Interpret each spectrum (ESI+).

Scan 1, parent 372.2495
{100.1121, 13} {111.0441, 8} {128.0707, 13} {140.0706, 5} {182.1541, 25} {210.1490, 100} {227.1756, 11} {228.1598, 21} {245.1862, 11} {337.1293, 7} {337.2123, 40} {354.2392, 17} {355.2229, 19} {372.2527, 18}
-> Likely formula C18H33N3O5 ([M+H]+, ion C18H34N3O5+). Likely class: Fatty Acyls. RT 4.0 min.
Peaks:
  100.1121: C6H14N+
  111.0441: C6H7O2+
  128.0707: C6H10NO2+
  140.0706: C7H10NO2+
  182.1541: C11H20NO+ (loss of C7H14N2O4)
  210.1490: C12H20NO2+ (loss of C6H14N2O3)
  227.1756: C12H23N2O2+ (loss of C6H11NO3)
  228.1598: C12H22NO3+ (loss of C6H12N2O2)
  245.1862: C12H25N2O3+ (loss of C6H9NO2)
  337.2123: C18H29N2O4+ (loss of H2O + NH3)
  354.2392: C18H32N3O4+ (loss of H2O)
  355.2229: C18H31N2O5+ (loss of NH3)
  372.2527: C18H34N3O5+ precursor

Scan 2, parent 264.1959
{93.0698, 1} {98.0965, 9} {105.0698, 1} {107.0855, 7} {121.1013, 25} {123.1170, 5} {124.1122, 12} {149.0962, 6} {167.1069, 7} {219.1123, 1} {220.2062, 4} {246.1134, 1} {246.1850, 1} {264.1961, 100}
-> Ion formula C16H26NO2+; adduct and structure open. RT 4.0 min.
Peaks:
  93.0698: C7H9+ (loss of C9H17NO2)
  98.0965: C6H12N+ (loss of C10H14O2)
  105.0698: C8H9+ (loss of C8H17NO2)
  107.0855: C8H11+ (loss of C8H15NO2)
  121.1013: C9H13+ (loss of C7H13NO2)
  123.1170: C9H15+ (loss of C7H11NO2)
  124.1122: C8H14N+ (loss of C8H12O2)
  149.0962: C10H13O+ (loss of C6H13NO)
  167.1069: C10H15O2+ (loss of C6H11N)
  220.2062: C15H26N+ (loss of CO2)
  246.1850: C16H24NO+ (loss of H2O)
  264.1961: C16H26NO2+ precursor

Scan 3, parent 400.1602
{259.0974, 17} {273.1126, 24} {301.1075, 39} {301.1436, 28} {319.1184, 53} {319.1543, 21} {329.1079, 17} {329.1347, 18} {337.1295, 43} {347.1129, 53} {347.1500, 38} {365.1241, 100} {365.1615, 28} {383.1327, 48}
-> Likely formula C18H22O9 ([M+NH4]+, ion C18H26NO9+). RT 4.0 min.
Peaks:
  259.0974: C15H15O4+ (loss of C3H11NO5)
  273.1126: C16H17O4+ (loss of C2H9NO5)
  301.1075: C17H17O5+ (loss of CH9NO4)
  319.1184: C17H19O6+ (loss of CH7NO3)
  337.1295: C17H21O7+ (loss of CH5NO2)
  347.1129: C18H19O7+ (loss of 2 H2O + NH3)
  365.1241: C18H21O8+ (loss of H2O + NH3)
  383.1327: C18H23O9+ (loss of NH3)

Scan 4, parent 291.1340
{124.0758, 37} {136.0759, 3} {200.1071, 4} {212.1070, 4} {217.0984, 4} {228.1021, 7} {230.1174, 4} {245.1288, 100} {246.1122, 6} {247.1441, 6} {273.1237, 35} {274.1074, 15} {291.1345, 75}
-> Ion formula C15H19N2O4+; adduct and structure open. RT 4.0 min.
Peaks:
  124.0758: C7H10NO+ (loss of C8H9NO3)
  228.1021: C14H14NO2+ (loss of CH5NO2)
  245.1288: C14H17N2O2+ (loss of CH2O2)
  246.1122: C14H16NO3+ (loss of CH3NO)
  247.1441: C14H19N2O2+ (loss of CO2)
  273.1237: C15H17N2O3+ (loss of H2O)
  274.1074: C15H16NO4+ (loss of NH3)
  291.1345: C15H19N2O4+ precursor

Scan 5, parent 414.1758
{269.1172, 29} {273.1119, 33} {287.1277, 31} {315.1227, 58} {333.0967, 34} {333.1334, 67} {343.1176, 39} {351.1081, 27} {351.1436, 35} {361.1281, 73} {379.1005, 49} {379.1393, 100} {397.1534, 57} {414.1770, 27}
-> Likely formula C19H24O9 ([M+NH4]+, ion C19H28NO9+). RT 4.1 min.
Peaks:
  269.1172: C17H17O3+ (loss of C2H11NO6)
  273.1119: C16H17O4+ (loss of C3H11NO5)
  287.1277: C17H19O4+ (loss of C2H9NO5)
  315.1227: C18H19O5+ (loss of CH9NO4)
  333.0967: C17H17O7+ (loss of C2H11NO2)
  333.1334: C18H21O6+ (loss of CH7NO3)
  343.1176: C19H19O6+ (loss of H9NO3)
  351.1081: C17H19O8+ (loss of C2H9NO)
  351.1436: C18H23O7+ (loss of CH5NO2)
  361.1281: C19H21O7+ (loss of 2 H2O + NH3)
  379.1393: C19H23O8+ (loss of H2O + NH3)
  414.1770: C19H28NO9+ precursor

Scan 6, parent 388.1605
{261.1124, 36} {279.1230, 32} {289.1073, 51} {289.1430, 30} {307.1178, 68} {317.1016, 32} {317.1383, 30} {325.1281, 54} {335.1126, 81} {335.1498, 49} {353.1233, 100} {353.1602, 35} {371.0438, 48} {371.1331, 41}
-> Likely formula C17H22O9 ([M+NH4]+, ion C17H26NO9+). Likely class: Prenol lipids. RT 4.1 min.
Peaks:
  261.1124: C15H17O4+ (loss of C2H9NO5)
  279.1230: C15H19O5+ (loss of C2H7NO4)
  289.1073: C16H17O5+ (loss of CH9NO4)
  307.1178: C16H19O6+ (loss of CH7NO3)
  317.1016: C17H17O6+ (loss of H9NO3)
  325.1281: C16H21O7+ (loss of CH5NO2)
  335.1126: C17H19O7+ (loss of 2 H2O + NH3)
  353.1233: C17H21O8+ (loss of H2O + NH3)
  371.1331: C17H23O9+ (loss of NH3)

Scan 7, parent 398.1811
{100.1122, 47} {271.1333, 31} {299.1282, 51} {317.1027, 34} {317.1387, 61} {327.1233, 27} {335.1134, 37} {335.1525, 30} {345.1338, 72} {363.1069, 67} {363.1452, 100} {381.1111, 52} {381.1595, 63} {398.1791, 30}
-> Ion formula C19H28NO8+; adduct and structure open. RT 4.1 min.
Peaks:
  271.1333: C17H19O3+ (loss of C2H9NO5)
  299.1282: C18H19O4+ (loss of CH9NO4)
  317.1027: C17H17O6+ (loss of C2H11NO2)
  317.1387: C18H21O5+ (loss of CH7NO3)
  327.1233: C19H19O5+ (loss of H9NO3)
  335.1134: C17H19O7+ (loss of C2H9NO)
  345.1338: C19H21O6+ (loss of 2 H2O + NH3)
  363.1452: C19H23O7+ (loss of H2O + NH3)
  398.1791: C19H28NO8+ precursor

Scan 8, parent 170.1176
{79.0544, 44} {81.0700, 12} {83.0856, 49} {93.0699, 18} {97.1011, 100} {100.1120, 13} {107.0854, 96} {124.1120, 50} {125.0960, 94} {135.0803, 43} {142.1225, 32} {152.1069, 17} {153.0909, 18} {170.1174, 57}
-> Ion formula C9H16NO2+; adduct and structure open. RT 4.1 min.
Peaks:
  79.0544: C6H7+ (loss of C3H9NO2)
  81.0700: C6H9+ (loss of C3H7NO2)
  83.0856: C6H11+ (loss of C3H5NO2)
  93.0699: C7H9+ (loss of C2H7NO2)
  97.1011: C7H13+ (loss of C2H3NO2)
  100.1120: C6H14N+ (loss of C3H2O2)
  107.0854: C8H11+ (loss of CH5NO2)
  124.1120: C8H14N+ (loss of CH2O2)
  125.0960: C8H13O+ (loss of CH3NO)
  135.0803: C9H11O+ (loss of H2O + NH3)
  142.1225: C8H16NO+ (loss of CO)
  152.1069: C9H14NO+ (loss of H2O)
  153.0909: C9H13O2+ (loss of NH3)
  170.1174: C9H16NO2+ precursor

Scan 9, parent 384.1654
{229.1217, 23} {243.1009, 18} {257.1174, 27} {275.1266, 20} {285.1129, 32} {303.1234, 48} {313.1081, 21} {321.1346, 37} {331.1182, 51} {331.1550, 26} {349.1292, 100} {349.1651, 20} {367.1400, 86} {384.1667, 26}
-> Ion formula C18H26NO8+; adduct and structure open. RT 4.2 min.
Peaks:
  229.1217: C15H17O2+ (loss of C3H9NO6)
  243.1009: C15H15O3+ (loss of C3H11NO5)
  257.1174: C16H17O3+ (loss of C2H9NO5)
  285.1129: C17H17O4+ (loss of CH9NO4)
  303.1234: C17H19O5+ (loss of CH7NO3)
  313.1081: C18H17O5+ (loss of H9NO3)
  321.1346: C17H21O6+ (loss of CH5NO2)
  331.1182: C18H19O6+ (loss of 2 H2O + NH3)
  349.1292: C18H21O7+ (loss of H2O + NH3)
  367.1400: C18H23O8+ (loss of NH3)
  384.1667: C18H26NO8+ precursor

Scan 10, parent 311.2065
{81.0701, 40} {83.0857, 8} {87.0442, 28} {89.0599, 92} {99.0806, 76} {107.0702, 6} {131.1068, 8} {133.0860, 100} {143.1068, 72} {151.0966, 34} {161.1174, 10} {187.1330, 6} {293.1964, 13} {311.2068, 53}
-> Likely formula C14H30O7 ([M+H]+, ion C14H31O7+). RT 4.2 min.
Peaks:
  81.0701: C6H9+
  83.0857: C6H11+
  87.0442: C4H7O2+
  89.0599: C4H9O2+
  99.0806: C6H11O+
  107.0702: C4H11O3+
  131.1068: C7H15O2+ (loss of C7H16O5)
  133.0860: C6H13O3+ (loss of C8H18O4)
  143.1068: C8H15O2+ (loss of C6H16O5)
  151.0966: C6H15O4+ (loss of C8H16O3)
  161.1174: C8H17O3+ (loss of C6H14O4)
  293.1964: C14H29O6+ (loss of H2O)
  311.2068: C14H31O7+ precursor

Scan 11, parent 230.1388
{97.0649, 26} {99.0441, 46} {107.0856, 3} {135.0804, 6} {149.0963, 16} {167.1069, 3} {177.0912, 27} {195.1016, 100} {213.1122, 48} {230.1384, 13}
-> Ion formula C11H20NO4+; adduct and structure open. Likely class: Lactones. RT 4.2 min.
Peaks:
  97.0649: C6H9O+ (loss of C5H11NO3)
  99.0441: C5H7O2+ (loss of C6H13NO2)
  135.0804: C9H11O+ (loss of C2H9NO3)
  149.0963: C10H13O+ (loss of CH7NO3)
  177.0912: C11H13O2+ (loss of 2 H2O + NH3)
  195.1016: C11H15O3+ (loss of H2O + NH3)
  213.1122: C11H17O4+ (loss of NH3)
  230.1384: C11H20NO4+ precursor

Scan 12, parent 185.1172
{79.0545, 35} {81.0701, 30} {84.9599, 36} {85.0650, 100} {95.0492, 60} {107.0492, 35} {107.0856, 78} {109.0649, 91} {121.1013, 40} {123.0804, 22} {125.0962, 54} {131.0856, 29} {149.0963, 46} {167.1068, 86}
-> Ion formula C10H17O3+; adduct and structure open. RT 4.2 min.
Peaks:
  79.0545: C6H7+ (loss of C4H10O3)
  81.0701: C6H9+ (loss of C4H8O3)
  85.0650: C5H9O+ (loss of C5H8O2)
  95.0492: C6H7O+ (loss of C4H10O2)
  107.0492: C7H7O+ (loss of C3H10O2)
  107.0856: C8H11+ (loss of C2H6O3)
  109.0649: C7H9O+ (loss of C3H8O2)
  121.1013: C9H13+ (loss of CH2O2 + H2O)
  123.0804: C8H11O+ (loss of C2H6O2)
  125.0962: C8H13O+ (loss of C2H4O2)
  131.0856: C10H11+ (loss of 3 H2O)
  149.0963: C10H13O+ (loss of 2 H2O)
  167.1068: C10H15O2+ (loss of H2O)

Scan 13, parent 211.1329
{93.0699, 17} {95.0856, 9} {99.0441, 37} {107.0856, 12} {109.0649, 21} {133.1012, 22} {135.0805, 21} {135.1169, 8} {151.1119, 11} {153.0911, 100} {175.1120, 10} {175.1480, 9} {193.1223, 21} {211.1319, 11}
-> Ion formula C12H19O3+; adduct and structure open. RT 4.3 min.
Peaks:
  93.0699: C7H9+ (loss of C5H10O3)
  95.0856: C7H11+ (loss of C5H8O3)
  99.0441: C5H7O2+ (loss of C7H12O)
  107.0856: C8H11+ (loss of C4H8O3)
  109.0649: C7H9O+ (loss of C5H10O2)
  133.1012: C10H13+ (loss of C2H6O3)
  135.0805: C9H11O+ (loss of C3H8O2)
  135.1169: C10H15+ (loss of C2H4O3)
  151.1119: C10H15O+ (loss of C2H4O2)
  153.0911: C9H13O2+ (loss of C3H6O)
  175.1120: C12H15O+ (loss of 2 H2O)
  193.1223: C12H17O2+ (loss of H2O)
  211.1319: C12H19O3+ precursor

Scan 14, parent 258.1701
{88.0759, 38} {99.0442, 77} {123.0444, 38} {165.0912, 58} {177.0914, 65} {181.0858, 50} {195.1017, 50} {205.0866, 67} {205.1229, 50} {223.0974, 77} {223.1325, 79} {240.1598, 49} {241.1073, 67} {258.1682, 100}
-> Ion formula C13H24NO4+; adduct and structure open. RT 4.3 min.
Peaks:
  99.0442: C5H7O2+ (loss of C8H17NO2)
  123.0444: C7H7O2+ (loss of C6H17NO2)
  165.0912: C10H13O2+ (loss of C3H11NO2)
  177.0914: C11H13O2+ (loss of C2H11NO2)
  181.0858: C10H13O3+ (loss of C3H11NO)
  195.1017: C11H15O3+ (loss of C2H9NO)
  205.1229: C13H17O2+ (loss of 2 H2O + NH3)
  223.1325: C13H19O3+ (loss of H2O + NH3)
  240.1598: C13H22NO3+ (loss of H2O)
  258.1682: C13H24NO4+ precursor

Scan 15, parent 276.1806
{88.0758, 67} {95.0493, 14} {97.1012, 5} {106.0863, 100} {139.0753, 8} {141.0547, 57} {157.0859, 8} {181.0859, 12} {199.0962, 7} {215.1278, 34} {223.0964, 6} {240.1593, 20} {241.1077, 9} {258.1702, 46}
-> Likely formula C13H25NO5 ([M+H]+, ion C13H26NO5+). RT 4.3 min.
Peaks:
  88.0758: C4H10NO+ (loss of C9H16O4)
  95.0493: C6H7O+ (loss of C7H19NO4)
  97.1012: C7H13+ (loss of C6H13NO5)
  106.0863: C4H12NO2+ (loss of C9H14O3)
  139.0753: C8H11O2+ (loss of C5H15NO3)
  141.0547: C7H9O3+ (loss of C6H17NO2)
  157.0859: C8H13O3+ (loss of C5H13NO2)
  181.0859: C10H13O3+ (loss of C3H13NO2)
  199.0962: C10H15O4+ (loss of C3H11NO)
  215.1278: C11H19O4+ (loss of C2H7NO)
  240.1593: C13H22NO3+ (loss of 2 H2O)
  258.1702: C13H24NO4+ (loss of H2O)

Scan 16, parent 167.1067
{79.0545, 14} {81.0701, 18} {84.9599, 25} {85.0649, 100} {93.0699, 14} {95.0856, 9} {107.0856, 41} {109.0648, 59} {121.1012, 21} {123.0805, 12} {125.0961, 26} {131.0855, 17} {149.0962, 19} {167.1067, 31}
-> Ion formula C10H15O2+; adduct and structure open. RT 4.3 min.
Peaks:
  79.0545: C6H7+ (loss of C4H8O2)
  81.0701: C6H9+ (loss of C4H6O2)
  85.0649: C5H9O+ (loss of C5H6O)
  93.0699: C7H9+ (loss of C3H6O2)
  95.0856: C7H11+ (loss of C3H4O2)
  107.0856: C8H11+ (loss of C2H4O2)
  109.0648: C7H9O+ (loss of C3H6O)
  121.1012: C9H13+ (loss of CH2O2)
  123.0805: C8H11O+ (loss of C2H4O)
  125.0961: C8H13O+ (loss of C2H2O)
  131.0855: C10H11+ (loss of 2 H2O)
  149.0962: C10H13O+ (loss of H2O)
  167.1067: C10H15O2+ precursor

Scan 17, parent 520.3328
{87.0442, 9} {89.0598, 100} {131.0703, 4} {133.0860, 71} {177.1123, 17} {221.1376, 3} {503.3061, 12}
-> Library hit: undecaethylene glycol; C22H46O12; [M+NH4]+; OCCOCCOCCOCCOCCOCCOCCOCCOCCOCCOCCO. Class: Organic oxygen compounds > Organooxygen compounds. RT 4.3 min.
Peaks:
  87.0442: C4H7O2+
  89.0598: C4H9O2+ (piece *CCOCCO)
  131.0703: C6H11O3+
  133.0860: C6H13O3+ (piece *CCOCCOCCO)
  177.1123: C8H17O4+ (piece *CCOCCOCCOCCO)
  503.3061: C22H47O12+ (loss of NH3)

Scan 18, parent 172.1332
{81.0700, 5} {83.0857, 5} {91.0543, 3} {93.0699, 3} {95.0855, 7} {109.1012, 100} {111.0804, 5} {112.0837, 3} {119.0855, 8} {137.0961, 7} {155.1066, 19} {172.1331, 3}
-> Ion formula C9H18NO2+; adduct and structure open. RT 4.3 min.
Peaks:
  81.0700: C6H9+ (loss of C3H9NO2)
  83.0857: C6H11+ (loss of C3H7NO2)
  95.0855: C7H11+ (loss of C2H7NO2)
  109.1012: C8H13+ (loss of CH5NO2)
  111.0804: C7H11O+ (loss of C2H7NO)
  119.0855: C9H11+ (loss of 2 H2O + NH3)
  137.0961: C9H13O+ (loss of H2O + NH3)
  155.1066: C9H15O2+ (loss of NH3)
  172.1331: C9H18NO2+ precursor

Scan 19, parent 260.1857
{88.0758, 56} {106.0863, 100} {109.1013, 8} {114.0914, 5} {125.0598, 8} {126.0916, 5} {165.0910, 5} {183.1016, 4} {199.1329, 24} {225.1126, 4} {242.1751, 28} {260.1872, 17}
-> Ion formula C13H26NO4+; adduct and structure open. Likely class: Fatty Acyls. RT 4.4 min.
Peaks:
  88.0758: C4H10NO+ (loss of C9H16O3)
  106.0863: C4H12NO2+ (loss of C9H14O2)
  109.1013: C8H13+ (loss of C5H13NO4)
  114.0914: C6H12NO+ (loss of C7H14O3)
  125.0598: C7H9O2+ (loss of C6H17NO2)
  126.0916: C7H12NO+ (loss of C6H14O3)
  165.0910: C10H13O2+ (loss of C3H13NO2)
  183.1016: C10H15O3+ (loss of C3H11NO)
  199.1329: C11H19O3+ (loss of C2H7NO)
  242.1751: C13H24NO3+ (loss of H2O)
  260.1872: C13H26NO4+ precursor

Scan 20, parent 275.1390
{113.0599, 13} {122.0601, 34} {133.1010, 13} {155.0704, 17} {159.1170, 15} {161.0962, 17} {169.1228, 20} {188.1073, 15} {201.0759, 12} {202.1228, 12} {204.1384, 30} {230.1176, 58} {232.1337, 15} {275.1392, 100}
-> Tentative composition C15H19N2O3+. RT 4.4 min.
Peaks:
  113.0599: C6H9O2+ (loss of C9H10N2O)
  122.0601: C7H8NO+ (loss of C8H11NO2)
  133.1010: C10H13+ (loss of C5H6N2O3)
  155.0704: C8H11O3+ (loss of C7H8N2)
  159.1170: C12H15+ (loss of C3H4N2O3)
  161.0962: C11H13O+ (loss of C4H6N2O2)
  188.1073: C12H14NO+ (loss of C3H5NO2)
  202.1228: C13H16NO+ (loss of C2H3NO2)
  204.1384: C13H18NO+ (loss of C2HNO2)
  230.1176: C14H16NO2+ (loss of CH3NO)
  232.1337: C14H18NO2+ (loss of HNCO)
  275.1392: C15H19N2O3+ precursor

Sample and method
Source given for the study: environmental samples
Instrument: Q Exactive
Setting: coral reef
Material: reef water dissolved organic matter
Title: Moorea2021 Diel PearlJam Recharge
Accession: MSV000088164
